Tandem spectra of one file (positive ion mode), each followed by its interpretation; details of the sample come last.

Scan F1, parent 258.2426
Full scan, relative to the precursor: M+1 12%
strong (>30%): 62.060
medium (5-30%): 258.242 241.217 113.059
Likely formula C15H31NO2 ([M+H]+, ion C15H32NO2+). Eluted at 2.2 min. CE 30.
Structure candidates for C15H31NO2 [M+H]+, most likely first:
- NAE 13:0, CCCCCCCCCCCCC(=O)NCCO, p=0.50
- 2-aminoethyl tridecanoate, CCCCCCCCCCCCC(=O)OCCN, p=0.03
- none of these, p=0.47

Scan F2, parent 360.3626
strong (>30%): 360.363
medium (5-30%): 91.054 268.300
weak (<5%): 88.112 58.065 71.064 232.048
Fragment formulas: 91.054 C7H7+, 88.112 C5H14N+, 58.065 C3H8N+. Cetalkonium, CCCCCCCCCCCCCCCC[N+](C)(C)Cc1ccccc1 or a close isomer (C25H46N, [M]+). Eluted at 3.2 min. CE 30.
Structure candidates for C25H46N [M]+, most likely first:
- Cetalkonium, CCCCCCCCCCCCCCCC[N+](C)(C)Cc1ccccc1, p=0.93
- none of these, p=0.07

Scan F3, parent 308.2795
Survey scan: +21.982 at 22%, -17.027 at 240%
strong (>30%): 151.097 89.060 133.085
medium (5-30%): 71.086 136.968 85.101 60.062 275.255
Fragment formulas: 151.097 C6H15O4+, 85.101 C6H13+, 71.086 C5H11+. Likely formula C16H34O4 ([M+NH4]+, ion C16H38NO4+). Eluted at 2.0 min. CE 30.
Structure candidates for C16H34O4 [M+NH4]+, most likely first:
- 2-[2-(2-decoxyethoxy)ethoxy]ethanol, CCCCCCCCCCOCCOCCOCCO, p=0.46
- 2-[2-(2-decan-2-yloxyethoxy)ethoxy]ethanol, CCCCCCCCC(C)OCCOCCOCCO, p=0.14
- none of these, p=0.40

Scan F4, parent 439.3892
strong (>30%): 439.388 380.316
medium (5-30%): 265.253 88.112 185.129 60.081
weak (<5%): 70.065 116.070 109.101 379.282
Composition C26H51N2O3+; not identified further. Eluted at 3.5 min. CE 30.

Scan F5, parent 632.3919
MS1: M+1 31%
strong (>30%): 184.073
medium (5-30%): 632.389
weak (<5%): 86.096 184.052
Composition C32H59NO9P+; not identified further. Eluted at 3.2 min. CE 30.

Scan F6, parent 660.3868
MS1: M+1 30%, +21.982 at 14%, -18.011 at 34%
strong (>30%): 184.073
Composition C33H59NO10P+; not identified further. Eluted at 3.0 min. CE 30.

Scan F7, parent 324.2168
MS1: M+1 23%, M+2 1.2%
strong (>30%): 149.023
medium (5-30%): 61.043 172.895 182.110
Composition C18H30NO4+; not identified further. Eluted at 2.0 min. CE 30.

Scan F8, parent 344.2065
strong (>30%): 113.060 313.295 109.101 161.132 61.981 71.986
Composition C17H30NO6+; not identified further. Another ion of the same compound would help confirm this. Eluted at 2.1 min. CE 30.

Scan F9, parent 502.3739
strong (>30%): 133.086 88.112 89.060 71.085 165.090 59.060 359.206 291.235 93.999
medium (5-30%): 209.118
Composition C27H52NO7+; not identified further. Eluted at 2.7 min. CE 30.

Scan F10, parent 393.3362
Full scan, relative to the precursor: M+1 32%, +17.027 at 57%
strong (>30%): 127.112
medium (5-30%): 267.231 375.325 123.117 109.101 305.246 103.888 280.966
Fragments: 267.231 C17H31O2+, 127.112 C8H15O+. Ion formula probably C25H45O3+. Eluted at 3.4 min. CE 30.

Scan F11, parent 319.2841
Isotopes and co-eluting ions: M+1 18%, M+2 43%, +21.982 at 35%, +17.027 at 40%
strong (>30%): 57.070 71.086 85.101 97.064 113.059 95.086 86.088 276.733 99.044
Composition C18H39O4+; not identified further. Eluted at 3.1 min. CE 30.
Structure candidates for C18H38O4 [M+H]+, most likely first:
- Triethylene Glycol Monododecyl Ether, CCCCCCCCCCCCOCCOCCOCCO, p=0.33
- none of these, p=0.67

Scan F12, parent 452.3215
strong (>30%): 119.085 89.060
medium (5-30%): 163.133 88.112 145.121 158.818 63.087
Fragments: 163.133 C8H19O3+, 145.121 C8H17O2+, 119.085 C9H11+, 89.060 C4H9O2+. Composition C22H46NO8+; not identified further. Eluted at 1.7 min. CE 30.

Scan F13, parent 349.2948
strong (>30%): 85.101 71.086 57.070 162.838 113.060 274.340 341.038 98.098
Main product ions: 85.101 C6H13+, 71.086 C5H11+. Composition C19H41O5+; not identified further. Eluted at 2.4 min. CE 30.

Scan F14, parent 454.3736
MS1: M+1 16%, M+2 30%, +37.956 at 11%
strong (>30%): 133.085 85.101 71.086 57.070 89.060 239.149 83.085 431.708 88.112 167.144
Composition C23H52NO7+; not identified further. Class: Organooxygen compounds. Eluted at 2.4 min. CE 30.

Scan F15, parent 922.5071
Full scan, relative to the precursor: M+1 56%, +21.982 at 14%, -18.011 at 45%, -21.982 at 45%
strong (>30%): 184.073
Unassigned. Eluted at 2.2 min. CE 30.

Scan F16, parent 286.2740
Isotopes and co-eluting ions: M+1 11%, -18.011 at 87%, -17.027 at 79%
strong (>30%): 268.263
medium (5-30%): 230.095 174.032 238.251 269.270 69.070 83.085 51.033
Main product ions: 268.263 C17H34NO+, 83.085 C6H11+, 69.070 C5H9+. Likely formula C17H35NO2 ([M+H]+, ion C17H36NO2+). Eluted at 1.9 min. CE 30.

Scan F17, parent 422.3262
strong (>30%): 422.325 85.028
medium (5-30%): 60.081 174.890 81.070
Composition C25H44NO4+; not identified further. Eluted at 1.9 min. CE 30.

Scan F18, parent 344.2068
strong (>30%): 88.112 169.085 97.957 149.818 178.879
Composition C17H30NO6+; not identified further. Another ion of the same compound would help confirm this. Eluted at 2.7 min. CE 30.

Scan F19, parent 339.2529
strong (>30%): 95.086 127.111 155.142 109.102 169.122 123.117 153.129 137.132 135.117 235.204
Composition C20H35O4+; not identified further. Eluted at 1.8 min. CE 30.
Structure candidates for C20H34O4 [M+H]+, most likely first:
- dec-9-enoyl dec-9-eneperoxoate, C=CCCCCCCCC(=O)OOC(=O)CCCCCCCC=C, p=0.31
- bis(prop-2-enyl) tetradecanedioate, C=CCOC(=O)CCCCCCCCCCCCC(=O)OCC=C, p=0.05
- 10-[(2Z)-3,7-dimethylocta-2,6-dienoxy]-10-oxodecanoic acid, CC(C)=CCCC(C)=CCOC(=O)CCCCCCCCC(=O)O, p=0.04
- 12-(2-methylprop-2-enoyloxy)dodecyl 2-methylprop-2-enoate, C=C(C)C(=O)OCCCCCCCCCCCCOC(=O)C(=C)C, p=0.03
- none of these, p=0.57

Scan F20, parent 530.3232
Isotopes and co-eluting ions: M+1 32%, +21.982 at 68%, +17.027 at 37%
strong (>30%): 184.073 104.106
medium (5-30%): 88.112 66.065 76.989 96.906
[M+H]+ of LPC 19:4, C27H48NO7P (rule-based lipid annotation). The chain is known only by its carbons and double bonds. Eluted at 2.0 min. CE 30.

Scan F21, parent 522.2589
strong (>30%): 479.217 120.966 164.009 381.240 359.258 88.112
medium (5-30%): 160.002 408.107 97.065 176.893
Likely formula C25H42NO7P ([M+Na]+, ion C25H42NNaO7P+). Class: Glycerophospholipids. Eluted at 1.9 min. CE 30.

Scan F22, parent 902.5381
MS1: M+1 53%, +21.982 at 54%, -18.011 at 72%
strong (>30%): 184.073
Unknown. Eluted at 3.3 min. CE 30.

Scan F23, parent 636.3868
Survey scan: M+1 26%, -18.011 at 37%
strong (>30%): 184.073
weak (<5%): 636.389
Composition C31H59NO10P+; not identified further. Eluted at 3.0 min. CE 30.

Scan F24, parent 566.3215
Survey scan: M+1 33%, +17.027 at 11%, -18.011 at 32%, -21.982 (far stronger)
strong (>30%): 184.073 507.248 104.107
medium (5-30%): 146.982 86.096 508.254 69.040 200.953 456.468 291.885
Composition C28H50NNaO7P+; not identified further. Eluted at 2.3 min. CE 30.

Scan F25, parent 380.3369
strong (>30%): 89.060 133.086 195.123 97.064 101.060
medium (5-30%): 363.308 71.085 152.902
Composition C20H46NO5+; not identified further. Another ion of the same compound would help confirm this. Eluted at 3.5 min. CE 30.

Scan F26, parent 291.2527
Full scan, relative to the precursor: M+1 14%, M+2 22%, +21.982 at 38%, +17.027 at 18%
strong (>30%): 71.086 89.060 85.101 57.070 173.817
Likely formula C16H34O4 ([M+H]+, ion C16H35O4+). Eluted at 2.0 min. CE 30.
Structure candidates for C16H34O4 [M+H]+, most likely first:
- 2-[2-(2-decoxyethoxy)ethoxy]ethanol, CCCCCCCCCCOCCOCCOCCO, p=0.49
- none of these, p=0.51

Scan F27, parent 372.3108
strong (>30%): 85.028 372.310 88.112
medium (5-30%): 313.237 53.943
Composition C21H42NO4+; not identified further. Eluted at 1.8 min. CE 30.

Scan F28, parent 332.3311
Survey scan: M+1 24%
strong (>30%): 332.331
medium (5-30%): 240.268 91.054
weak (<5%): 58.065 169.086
Benzyl-dimethyl-tetradecylammonium, CCCCCCCCCCCCCC[N+](C)(C)Cc1ccccc1 or a close isomer (C23H42N, [M]+). Class: Benzene and substituted derivatives. Eluted at 2.2 min. CE 30.
Structure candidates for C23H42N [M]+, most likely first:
- Benzyl-dimethyl-tetradecylammonium, CCCCCCCCCCCCCC[N+](C)(C)Cc1ccccc1, p=0.97
- none of these, p=0.03

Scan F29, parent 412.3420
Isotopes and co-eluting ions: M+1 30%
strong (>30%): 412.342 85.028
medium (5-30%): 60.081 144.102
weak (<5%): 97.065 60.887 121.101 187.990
Fragment formulas: 85.028 C4H5O2+, 60.081 C3H10N+. Composition C24H46NO4+; not identified further. Eluted at 2.7 min. CE 30.

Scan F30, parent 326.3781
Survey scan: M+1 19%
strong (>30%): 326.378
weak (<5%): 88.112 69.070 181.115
Fragment formulas: 88.112 C5H14N+, 69.070 C5H9+. Composition C22H48N+; not identified further. Eluted at 2.7 min. CE 30.

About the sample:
Species: Caenorhabditis elegans
Mass spectrometer: Thermo Orbitrap ID-X Tribrid
Method: positive mode lipidomics, C18
Material: whole worms (day 1 adults)
Genotype: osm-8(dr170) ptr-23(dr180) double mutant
Time: day 1 adult
Medium: NGM plates with OP50, 51 mM NaCl
This injection: sample source: C.Elegans tissue
Data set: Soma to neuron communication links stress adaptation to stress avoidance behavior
